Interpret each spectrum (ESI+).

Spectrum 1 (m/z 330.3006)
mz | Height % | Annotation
313.275 | 16 | C19H37O3+ (NH3 lost)
300.261 | 17 | 
299.259 | 100 | C18H35O3+ (CH5N lost)
282.251 | 5 | 
281.248 | 38 | C18H33O2+ (CH7NO lost)
263.238 | 12 | C18H31O+ (CH9NO2 lost)
253.253 | 7 | C17H33O+ (C2H7NO2 lost)
245.227 | 6 | C18H29+ (CH11NO3 lost)
141.127 | 6 | C9H17O+ (C10H23NO2 lost)
Annotation: The ion is C19H40NO3+. Confidence 0.98. Retention 9.8 min.

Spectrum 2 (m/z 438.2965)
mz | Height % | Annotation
438.296 | 100 | C21H45NO6P+ precursor
421.293 | 6 | 
420.285 | 15 | C21H43NO5P+ (H2O lost)
395.260 | 6 | 
285.297 | 7 | 
284.294 | 19 | C18H38NO+ (C3H7O5P lost)
268.289 | 6 | 
267.288 | 10 | 
266.283 | 57 | C18H36N+ (C3H9O6P lost)
Annotation: C21H45NO6P+; most likely C21H44NO6P as [M+H]+. No structure assigned. Likely class: Glycerophospholipids. Confidence 0.95. Retention 7.1 min.

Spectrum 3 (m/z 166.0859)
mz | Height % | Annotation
166.086 | 8 | C9H12NO2+ precursor
149.061 | 6 | 
131.048 | 5 | C9H7O+ (H2O + NH3 lost)
121.083 | 13 | 
120.081 | 100 | C8H10N+ (CH2O2 lost)
110.035 | 6 | 
107.051 | 4 | 
103.053 | 37 | C8H7+ (CH5NO2 lost)
Annotation: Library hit: Phenylalanine; C9H11NO2; [M+H]+; NC(Cc1ccccc1)C(=O)O. Compound class: Organic acids and derivatives > Carboxylic acids and derivatives. Retention 0.5 min.

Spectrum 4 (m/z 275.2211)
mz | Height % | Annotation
258.214 | 16 | 
257.211 | 100 | C15H29O3+ (H2O lost)
201.185 | 10 | C12H25O2+ (C3H6O2 lost)
184.177 | 12 | 
183.174 | 75 | C12H23O+ (C3H8O3 lost)
165.164 | 7 | C12H21+ (C3H10O4 lost)
123.117 | 9 | C9H15+ (C6H16O4 lost)
109.101 | 19 | C8H13+ (C7H18O4 lost)
95.085 | 12 | C7H11+ (C8H20O4 lost)
Annotation: The ion is C15H31O4+. Likely class: Glycerolipids. Confidence 1.00. Retention 6.6 min.

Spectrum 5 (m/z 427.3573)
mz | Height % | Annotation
427.359 | 5 | C29H47O2+ precursor
345.276 | 7 | C23H37O2+ (C6H10 lost)
205.122 | 9 | C13H17O2+
166.093 | 18 | 
165.092 | 100 | C10H13O2+
149.099 | 8 | 
137.097 | 8 | C9H13O+
123.122 | 4 | 
109.099 | 5 | 
Annotation: The ion is C29H47O2+. Likely class: Prenol lipids. Confidence 1.00. Retention 8.3 min.
Structure candidates for C29H46O2 [M+H]+, most likely first: CC(C)=CCCC(C)=CCCC(C)CCCC1(C)CCc2c(C)c(O)c(C)c(C)c2O1, p=0.37 | CC(C)=CCCC(C)=CCCC(C)=CCCC(C)CCc1c(C)c(O)c(C)c(C)c1O, p=0.06 | something else, p=0.57

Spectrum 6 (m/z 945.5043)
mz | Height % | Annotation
865.546 | 5 | C48H81O11S+ (SO3 lost)
847.535 | 5 | C48H79O10S+ (H2O4S lost)
767.580 | 5 | 
473.255 | 6 | 
376.291 | 4 | 
375.288 | 27 | C24H39O3+
358.282 | 24 | 
357.279 | 100 | 
339.268 | 10 | C24H35O+
Annotation: The ion is C48H81O14S2+. Confidence 0.99. Retention 5.1 min.
Structure candidates for C24H40O7S [2M+H]+, most likely first: Ursodeoxycholic acid 3-sulfate, CC(CCC(=O)O)C1CCC2C3C(O)CC4CC(OS(=O)(=O)O)CCC4(C)C3CCC12C, p=0.13 | CC(CCC(=O)O)C1CCC2C3CCC4CC(OS(=O)(=O)O)CCC4(C)C3CC(O)C12C, p=0.12 | deoxycholic acid 12-sulfate, CC(CCC(=O)O)C1CCC2C3CCC4CC(O)CCC4(C)C3CC(OS(=O)(=O)O)C12C, p=0.06 | Chenodeoxycholic acid sulfate, CC(CCC(=O)O)C1CCC2C3C(OS(=O)(=O)O)CC4CC(O)CCC4(C)C3CCC12C, p=0.04 | something else, p=0.65

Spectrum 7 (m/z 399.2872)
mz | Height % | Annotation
399.284 | 21 | 
360.297 | 34 | 
359.295 | 100 | 
341.282 | 33 | 
323.273 | 37 | 
219.194 | 17 | 
201.185 | 46 | 
183.174 | 24 | 
149.132 | 37 | C11H17+
121.102 | 17 | C9H13+
Annotation: C24H40O3, [M+Na]+: Lithocholic acid or an isomer (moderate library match). C(CC(=O)O)C(C)C1CCC2C3CCC4CC(O)CCC4(C)C3CCC12C. Retention 7.7 min.

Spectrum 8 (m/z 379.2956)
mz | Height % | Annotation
379.295 | 79 | C22H39N2O3+ precursor
362.287 | 22 | 
361.286 | 100 | C22H37N2O2+ (H2O lost)
344.258 | 12 | C22H34NO2+ (H2O + NH3 lost)
175.076 | 7 | C11H11O2+
171.117 | 7 | C13H15+
163.076 | 7 | C10H11O2+
161.094 | 6 | 
151.075 | 7 | C9H11O2+
147.081 | 12 | C10H11O+
Annotation: Best ion formula, uncertain: C22H39N2O3+. Confidence 0.81. Retention 4.9 min.

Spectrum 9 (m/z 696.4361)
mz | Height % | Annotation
696.437 | 100 | C30H66NO16+ precursor
681.409 | 4 | 
680.412 | 10 | 
679.408 | 26 | C30H63O16+ (NH3 lost)
309.189 | 2 | C14H29O7+
265.165 | 2 | C12H25O6+
221.137 | 2 | 
219.123 | 2 | C10H19O5+
177.112 | 6 | 
133.086 | 10 | 
Annotation: The ion is C30H66NO16+. Likely class: Organooxygen compounds. Confidence 0.98. Retention 3.8 min.

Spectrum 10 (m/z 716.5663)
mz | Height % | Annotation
699.558 | 20 | 
698.555 | 51 | C40H76NO8+ (H2O lost)
537.506 | 11 | 
536.503 | 30 | C34H66NO3+ (C6H12O6 lost)
518.490 | 9 | C34H64NO2+ (C6H14O7 lost)
282.279 | 10 | C18H36NO+
265.272 | 18 | 
264.269 | 100 | C18H34N+
253.271 | 6 | 
252.269 | 19 | C17H34N+
Annotation: C40H78NO9+; most likely C40H77NO9 as [M+H]+. No structure assigned. Likely class: Sphingolipids. Confidence 0.98. Retention 11.9 min.

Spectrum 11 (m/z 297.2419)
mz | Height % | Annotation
280.235 | 21 | 
279.232 | 100 | C18H31O2+ (H2O lost)
261.223 | 23 | C18H29O+ (2 H2O lost)
252.240 | 13 | 
251.235 | 29 | C17H31O+ (CH2O2 lost)
243.210 | 13 | C18H27+ (3 H2O lost)
147.117 | 11 | C11H15+ (C7H18O3 lost)
145.099 | 10 | 
139.112 | 12 | C9H15O+ (C9H18O2 lost)
135.116 | 14 | C10H15+ (C8H18O3 lost)
Annotation: C18H33O3+; most likely C18H32O3 as [M+H]+. No structure assigned. Confidence 0.84. Retention 7.9 min.

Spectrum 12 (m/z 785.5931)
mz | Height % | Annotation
785.592 | 9 | C48H81O8+ precursor
376.292 | 4 | 
375.290 | 15 | C24H39O3+
358.282 | 24 | 
357.279 | 100 | C24H37O2+
339.267 | 6 | C24H35O+
Annotation: The ion is C48H81O8+. Likely class: Steroids and steroid derivatives. Confidence 1.00. Retention 6.0 min.

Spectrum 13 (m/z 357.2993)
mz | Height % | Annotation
357.300 | 8 | C21H41O4+ precursor
340.291 | 19 | 
339.290 | 77 | C21H39O3+ (H2O lost)
266.256 | 19 | 
265.253 | 100 | C18H33O+ (C3H8O3 lost)
247.242 | 52 | C18H31+ (C3H10O4 lost)
149.132 | 11 | C11H17+
135.117 | 15 | C10H15+
123.115 | 8 | C9H15+
121.101 | 12 | C9H13+
Annotation: [M+H]+ of MG 18:1, C21H40O4; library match, given at the level the spectrum supports. Retention 9.3 min.

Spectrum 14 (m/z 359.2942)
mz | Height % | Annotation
359.294 | 100 | C24H39O2+ precursor
341.284 | 30 | C24H37O+ (H2O lost)
323.271 | 20 | C24H35+ (2 H2O lost)
249.185 | 20 | C16H25O2+ (C8H14 lost)
163.147 | 31 | C12H19+ (C12H20O2 lost)
149.134 | 24 | 
135.117 | 34 | C10H15+
133.101 | 23 | 
121.102 | 24 | C9H13+
109.102 | 21 | C8H13+
Annotation: The ion is C24H39O2+. Likely class: Steroids and steroid derivatives. Confidence 1.00. Retention 7.5 min.

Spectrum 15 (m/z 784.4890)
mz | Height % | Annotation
784.488 | 100 | C34H74NO18+ precursor
768.465 | 15 | C33H70NO18+ (CH4 lost)
767.460 | 18 | C34H71O18+ (NH3 lost)
309.193 | 4 | C14H29O7+
265.162 | 7 | C12H25O6+
221.136 | 5 | 
177.111 | 9 | 
175.099 | 6 | 
133.086 | 24 | 
117.089 | 6 | 
Annotation: The ion is C34H74NO18+. Confidence 0.95. Retention 3.9 min.

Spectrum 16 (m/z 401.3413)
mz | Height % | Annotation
401.337 | 8 | C27H45O2+ precursor
277.218 | 7 | C18H29O2+ (C9H16 lost)
205.124 | 4 | 
191.108 | 11 | 
177.091 | 26 | C11H13O2+
163.076 | 21 | C10H11O2+
151.076 | 5 | C9H11O2+
149.096 | 5 | C10H13O+
138.063 | 18 | 
137.060 | 100 | C8H9O2+
Annotation: The ion is C27H45O2+. Likely class: Prenol lipids. Confidence 0.99. Retention 9.9 min.
Structure candidates for C27H44O2 [M+H]+, most likely first: CC(=CCCC1(C)CCc2cc(O)cc(C)c2O1)CCCC(C)CCCC(C)C, p=0.30 | something else, p=0.70

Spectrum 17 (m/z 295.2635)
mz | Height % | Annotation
264.239 | 17 | 
263.237 | 100 | C18H31O+ (CH4O lost)
245.227 | 70 | C18H29+ (CH6O2 lost)
161.132 | 19 | C12H17+ (C7H18O2 lost)
149.132 | 20 | C11H17+ (C8H18O2 lost)
147.117 | 19 | C11H15+ (C8H20O2 lost)
135.116 | 17 | C10H15+ (C9H20O2 lost)
133.101 | 22 | 
121.101 | 18 | C9H13+ (C10H22O2 lost)
109.100 | 23 | C8H13+ (C11H22O2 lost)
Annotation: The ion is C19H35O2+. Likely class: Fatty Acyls. Confidence 1.00. Retention 10.9 min.

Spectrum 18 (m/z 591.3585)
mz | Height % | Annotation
591.358 | 100 | C26H55O14+ precursor
547.336 | 9 | C24H51O13+ (C2H4O lost)
485.295 | 8 | C22H45O11+ (C4H10O3 lost)
353.215 | 14 | C16H33O8+
309.191 | 24 | C14H29O7+
265.163 | 21 | C12H25O6+
221.138 | 38 | 
177.112 | 78 | 
175.097 | 9 | C8H15O4+
133.085 | 58 | 
Annotation: The ion is C26H55O14+. Likely class: Organooxygen compounds. Confidence 0.93. Retention 3.7 min.

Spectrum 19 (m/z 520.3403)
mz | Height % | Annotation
520.340 | 100 | C26H51NO7P+ precursor
502.327 | 5 | C26H49NO6P+ (H2O lost)
185.077 | 5 | 
184.074 | 81 | C5H15NO4P+
166.062 | 4 | C5H13NO3P+
125.000 | 14 | C2H6O4P+
104.107 | 19 | C5H14NO+
Annotation: lysophosphatidylcholine; LPC 18:2; C26H50NO7P; [M+H]+. The chain is known only by its carbons and double bonds. Retention 6.5 min.

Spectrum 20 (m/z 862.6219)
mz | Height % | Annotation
845.610 | 6 | 
844.617 | 12 | C46H86NO12+ (H2O lost)
539.522 | 9 | 
538.517 | 14 | C34H68NO3+
521.510 | 14 | 
520.506 | 31 | 
282.279 | 21 | C18H36NO+
265.271 | 29 | 
264.269 | 100 | C18H34N+
252.269 | 15 | C17H34N+
Annotation: [M+H]+ of Hex2Cer 18:1;O2/16:0, C46H87NO13; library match, given at the level the spectrum supports. Retention 11.6 min.

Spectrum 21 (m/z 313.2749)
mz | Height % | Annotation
300.261 | 16 | 
299.259 | 100 | C18H35O3+ (CH2 lost)
282.251 | 12 | 
281.248 | 68 | C18H33O2+ (CH4O lost)
263.238 | 38 | C18H31O+ (CH6O2 lost)
253.253 | 29 | C17H33O+ (C2H4O2 lost)
245.227 | 26 | C18H29+ (CH8O3 lost)
193.158 | 7 | 
141.128 | 21 | C9H17O+ (C10H20O2 lost)
123.117 | 9 | C9H15+ (C10H22O3 lost)
Annotation: C19H37O3+; most likely C19H36O3 as [M+H]+. No structure assigned. Likely class: Fatty Acyls. Confidence 0.93. Retention 9.8 min.
Structure candidates for C19H36O3 [M+H]+, most likely first: Methyl 10-oxooctadecanoate, CCCCCCCCC(=O)CCCCCCCCC(=O)OC, p=0.44 | something else, p=0.56

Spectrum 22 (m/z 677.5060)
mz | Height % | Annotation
677.506 | 100 | C37H70N2NaO7+ precursor
660.498 | 6 | 
659.496 | 8 | C37H68N2NaO6+ (H2O lost)
591.484 | 9 | 
590.474 | 20 | 
436.278 | 8 | 
435.281 | 28 | C22H40N2NaO5+
348.245 | 13 | 
128.032 | 5 | C3H7NNaO3+
123.089 | 7 | C5H12N2Na+
Annotation: C37H70N2NaO7+; most likely C37H70N2O7 as [M+Na]+. No structure assigned. Confidence 0.98. Retention 12.7 min.
Structure candidates for C37H70N2O7 [M+Na]+, most likely first: CC(C)CCCCCCCCCCCC(=O)OC(CCCCCCCCCCCC(C)C)CC(=O)NCC(=O)NC(CO)C(=O)O, p=0.48 | NAGlySer 15:0/17:0, CCCCCCCCCCCCCCC(=O)OC(CCCCCCCC)CCCCCCCC(=O)NCC(=O)NC(CO)C(=O)O, p=0.07 | CCCC(C)CCCCCCCCCC(CC(=O)NCC(=O)NC(CO)C(=O)O)OC(=O)CCCCCCCCCCCC(C)C, p=0.05 | something else, p=0.40

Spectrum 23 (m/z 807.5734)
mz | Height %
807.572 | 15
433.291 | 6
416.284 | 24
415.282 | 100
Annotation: The ion is C48H80NaO8+. Confidence 0.97. Retention 6.0 min.

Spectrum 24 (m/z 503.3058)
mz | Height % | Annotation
503.306 | 100 | C22H47O12+ precursor
459.276 | 11 | C20H43O11+ (C2H4O lost)
309.191 | 16 | C14H29O7+ (C8H18O5 lost)
283.176 | 10 | C12H27O7+
265.166 | 16 | C12H25O6+
221.139 | 25 | 
178.115 | 10 | 
177.112 | 82 | 
134.090 | 10 | 
133.086 | 90 | 
Annotation: The ion is C22H47O12+. Likely class: Organooxygen compounds. Confidence 0.96. Retention 3.5 min.

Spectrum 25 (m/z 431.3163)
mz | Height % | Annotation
431.316 | 95 | C27H43O4+ precursor
414.308 | 18 | 
413.305 | 80 | C27H41O3+ (H2O lost)
272.210 | 13 | 
271.206 | 100 | C19H27O+ (C8H16O3 lost)
253.196 | 71 | C19H25+ (C8H18O4 lost)
175.112 | 12 | C12H15O+
159.117 | 18 | C12H15+
157.101 | 26 | C12H13+
147.117 | 17 | C11H15+
Annotation: The ion is C27H43O4+. Likely class: Steroids and steroid derivatives. Confidence 1.00. Retention 7.2 min.

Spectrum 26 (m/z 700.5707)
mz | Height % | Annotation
683.564 | 11 | 
682.559 | 23 | C40H76NO7+ (H2O lost)
521.511 | 5 | 
520.509 | 23 | C34H66NO2+ (C6H12O6 lost)
502.496 | 4 | C34H64NO+ (C6H14O7 lost)
282.280 | 11 | C18H36NO+
265.271 | 20 | 
264.269 | 100 | C18H34N+
252.268 | 13 | C17H34N+
Annotation: HexCer 18:1;O2/16:0, C40H77NO8, [M+H]+; hexosylceramide by its class-specific fragments. Retention 12.2 min.

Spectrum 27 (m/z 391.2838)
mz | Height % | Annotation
391.283 | 19 | C24H39O4+ precursor
374.276 | 26 | 
373.275 | 100 | C24H37O3+ (H2O lost)
356.265 | 17 | 
355.263 | 77 | C24H35O2+ (2 H2O lost)
327.267 | 38 | C23H35O+ (CH2O2 + H2O lost)
215.180 | 16 | C16H23+ (C8H16O4 lost)
161.132 | 21 | C12H17+
159.115 | 23 | 
147.117 | 17 | C11H15+
Annotation: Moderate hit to 12-Ketolithocholic acid, C1(=O)CC2C(CCC3CC(O)CCC32C)C2CCC(C(C)CCC(=O)O)C12C; C24H38O4 as [M+H]+. The formula is firmer than the structure. Class: Lipids and lipid-like molecules > Steroids and steroid derivatives. Retention 5.4 min.

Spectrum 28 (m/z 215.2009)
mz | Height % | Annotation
215.201 | 100 | C13H27O2+ precursor
163.146 | 5 | 
159.139 | 5 | C9H19O2+ (C4H8 lost)
131.108 | 5 | C7H15O2+ (C6H12 lost)
121.956 | 6 | 
117.091 | 7 | C6H13O2+ (C7H14 lost)
111.081 | 3 | C7H11O+ (C6H16O lost)
103.075 | 13 | C5H11O2+ (C8H16 lost)
Annotation: C13H27O2+; most likely C13H26O2 as [M+H]+. No structure assigned. Confidence 0.96. Retention 9.5 min.
Structure candidates for C13H26O2 [M+H]+, most likely first: Methyl laurate, CCCCCCCCCCCC(=O)OC, p=0.46 | Octyl isovalerate, CCCCCCCCOC(=O)CC(C)C, p=0.10 | Octyl 2-methylbutyrate, CCCCCCCCOC(=O)C(C)CC, p=0.07 | Undecyl acetate, CCCCCCCCCCCOC(C)=O, p=0.06 | 6-methylheptyl pentanoate, CCCCC(=O)OCCCCCC(C)C, p=0.03 | something else, p=0.28

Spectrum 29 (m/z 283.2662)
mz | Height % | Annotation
265.253 | 67 | C18H33O+ (H2O lost)
247.242 | 100 | C18H31+ (2 H2O lost)
177.163 | 26 | 
167.143 | 21 | C11H19O+ (C7H16O lost)
163.148 | 29 | 
153.127 | 31 | C10H17O+ (C8H18O lost)
149.133 | 34 | C11H17+ (C7H18O2 lost)
139.112 | 30 | C9H15O+ (C9H20O lost)
135.117 | 38 | C10H15+ (C8H20O2 lost)
121.101 | 25 | C9H13+ (C9H22O2 lost)
Annotation: The ion is C18H35O2+. Confidence 1.00. Retention 8.1 min.

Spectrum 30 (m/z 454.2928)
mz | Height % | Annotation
454.293 | 25 | C21H45NO7P+ precursor
439.362 | 4 | 
436.282 | 17 | C21H43NO6P+ (H2O lost)
421.344 | 6 | 
393.240 | 10 | C19H38O6P+ (C2H7NO lost)
314.275 | 23 | 
313.273 | 100 | C19H37O3+ (C2H8NO4P lost)
282.280 | 16 | C18H36NO+ (C3H9O6P lost)
189.162 | 4 | C14H21+
173.019 | 5 | 
Annotation: Lipid: LPE 16:0 (C21H44NO7P, [M+H]+). Retention 6.8 min.

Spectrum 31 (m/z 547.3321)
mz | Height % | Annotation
547.331 | 100 | C24H51O13+ precursor
503.305 | 18 | C22H47O12+ (C2H4O lost)
353.215 | 11 | C16H33O8+ (C8H18O5 lost)
309.192 | 12 | C14H29O7+
265.164 | 13 | C12H25O6+
221.137 | 29 | 
178.115 | 9 | 
177.112 | 73 | 
175.095 | 18 | C8H15O4+
133.086 | 75 | 
Annotation: The ion is C24H51O13+. Likely class: Organooxygen compounds. Confidence 0.99. Retention 3.6 min.

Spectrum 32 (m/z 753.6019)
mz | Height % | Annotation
360.300 | 22 | 
359.294 | 100 | C24H39O2+
341.285 | 18 | C24H37O+
323.273 | 10 | C24H35+
319.224 | 18 | 
209.154 | 10 | C13H21O2+
177.161 | 8 | 
163.148 | 9 | C12H19+
149.131 | 12 | C11H17+
135.117 | 9 | C10H15+
Annotation: The ion is C48H81O6+. Likely class: Steroids and steroid derivatives. Confidence 1.00. Retention 7.8 min.

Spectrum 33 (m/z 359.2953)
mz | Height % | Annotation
359.294 | 100 | C24H39O2+ precursor
341.283 | 17 | C24H37O+ (H2O lost)
323.272 | 13 | C24H35+ (2 H2O lost)
313.159 | 13 | 
195.138 | 17 | C12H19O2+ (C12H20 lost)
163.148 | 16 | C12H19+ (C12H20O2 lost)
149.132 | 29 | C11H17+
135.117 | 35 | C10H15+
121.101 | 16 | C9H13+
107.085 | 17 | C8H11+
Annotation: The ion is C24H39O2+. Confidence 1.00. Retention 7.7 min.

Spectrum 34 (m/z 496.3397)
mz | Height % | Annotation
496.339 | 100 | C24H51NO7P+ precursor
478.327 | 4 | C24H49NO6P+ (H2O lost)
313.275 | 4 | C19H37O3+ (C5H14NO4P lost)
185.076 | 4 | 
184.074 | 71 | C5H15NO4P+
166.063 | 3 | C5H13NO3P+
125.000 | 6 | C2H6O4P+
104.107 | 17 | C5H14NO+
Annotation: lysophosphatidylcholine; LPC 16:0; C24H50NO7P; [M+H]+. Retention 6.9 min.

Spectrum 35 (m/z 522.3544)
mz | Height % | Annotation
522.355 | 100 | C26H53NO7P+ precursor
258.113 | 5 | 
242.283 | 4 | 
184.073 | 100 | C5H15NO4P+
166.062 | 4 | C5H13NO3P+
125.000 | 20 | C2H6O4P+
104.105 | 20 | 
Annotation: LPC 18:1, C26H52NO7P, [M+H]+ (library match). Compound class: lysophosphatidylcholine. Retention 7.2 min.

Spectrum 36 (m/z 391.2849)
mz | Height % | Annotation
374.278 | 15 | 
373.274 | 91 | C24H37O3+ (H2O lost)
356.266 | 22 | 
355.263 | 100 | C24H35O2+ (2 H2O lost)
337.253 | 24 | C24H33O+ (3 H2O lost)
310.261 | 18 | 
309.258 | 68 | C23H33+ (CH6O4 lost)
201.164 | 15 | C15H21+ (C9H18O4 lost)
199.149 | 15 | C15H19+ (C9H20O4 lost)
145.102 | 47 | C11H13+
Annotation: [M+H]+ of 12-Ketolithocholic acid (C24H38O4); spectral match. CC(CCC(=O)O)C1CCC2C3CCC4CC(O)CCC4(C)C3CC(=O)C12C. Retention 5.6 min.

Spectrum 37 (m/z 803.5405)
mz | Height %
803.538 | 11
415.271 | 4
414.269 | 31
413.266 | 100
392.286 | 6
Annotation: The ion is C48H76NaO8+. Confidence 1.00. Retention 5.6 min.

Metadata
Source: Homo sapiens
MS platform: maXis
Study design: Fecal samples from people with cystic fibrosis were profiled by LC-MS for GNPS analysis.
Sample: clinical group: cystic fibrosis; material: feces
Dataset: CF Fecal study
Repository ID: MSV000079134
